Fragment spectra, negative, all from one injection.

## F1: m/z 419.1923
{"peaks": [[59.0138, 51, "C2H3O2-"], [71.0138, 26, "C3H3O2-"], [85.0296, 12, "C4H5O2-"], [89.0245, 19, "C3H5O3-"], [101.0245, 18, "C4H5O3-"], [125.0245, 12, "C6H5O3-"], [173.0455, 15, "C7H9O5-"], [177.1284, 20, "C12H17O-"], [401.1820, 12, "C19H29O9-"], [419.1924, 100, "C19H31O10- precursor"]]}
Assignment: C19H31O10-; most likely C19H32O10 as [M-H]-. No structure assigned. Estimated probability 0.99. Energy setting: 27.5.

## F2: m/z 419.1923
{"peaks": [[59.0138, 73, "C2H3O2-"], [61.9883, 12], [207.1394, 3], [209.1182, 8, "C12H17O3-"], [225.1494, 4, "C13H21O3-"], [227.1288, 42, "C12H19O4-"], [269.1394, 9, "C14H21O5-"], [287.1500, 100, "C14H23O6-"], [288.1536, 7], [419.1918, 28, "C19H31O10- precursor"]]}
Assignment: Composition C19H31O10-; not identified further. Estimated probability 0.99. Energy setting: 27.5.

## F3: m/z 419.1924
{"peaks": [[59.0138, 39, "C2H3O2-"], [173.0455, 20, "C7H9O5-"], [183.1390, 36, "C11H19O2-"], [185.1182, 100, "C10H17O3-"], [227.1290, 11, "C12H19O4-"], [245.1392, 87, "C12H21O5-"], [359.1135, 13], [373.1290, 12], [404.1469, 11], [419.1932, 82, "C19H31O10- precursor"]]}
Assignment: C19H31O10-; most likely C19H32O10 as [M-H]-. No structure assigned. Estimated probability 0.99. Energy setting: 27.5.

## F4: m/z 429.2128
{"peaks": [[59.0138, 100, "C2H3O2-"], [71.0138, 14, "C3H3O2-"], [89.0245, 18, "C3H5O3-"], [101.0244, 6, "C4H5O3-"], [113.0246, 5, "C5H5O3-"], [119.0350, 6, "C4H7O4-"], [179.0560, 4], [205.1235, 3], [249.1131, 3]]}
Assignment: C21H33O9-; most likely C21H34O9 as [M-H]-. No structure assigned. Estimated probability 0.74. Energy setting: 27.5.

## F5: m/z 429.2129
{"peaks": [[59.0138, 100, "C2H3O2-"], [71.0139, 5, "C3H3O2-"], [89.0244, 6, "C3H5O3-"], [101.0243, 2], [113.0246, 3], [119.0352, 3], [179.0561, 4]]}
Assignment: Composition C21H33O9-; not identified further. Estimated probability 1.00. Energy setting: 27.5.

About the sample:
Source given for the study: Biancaea decapetala
Instrument: Q Exactive
Dataset: Reference metabolome of Biancaea decapetala, several tissues, redundant spectra removed
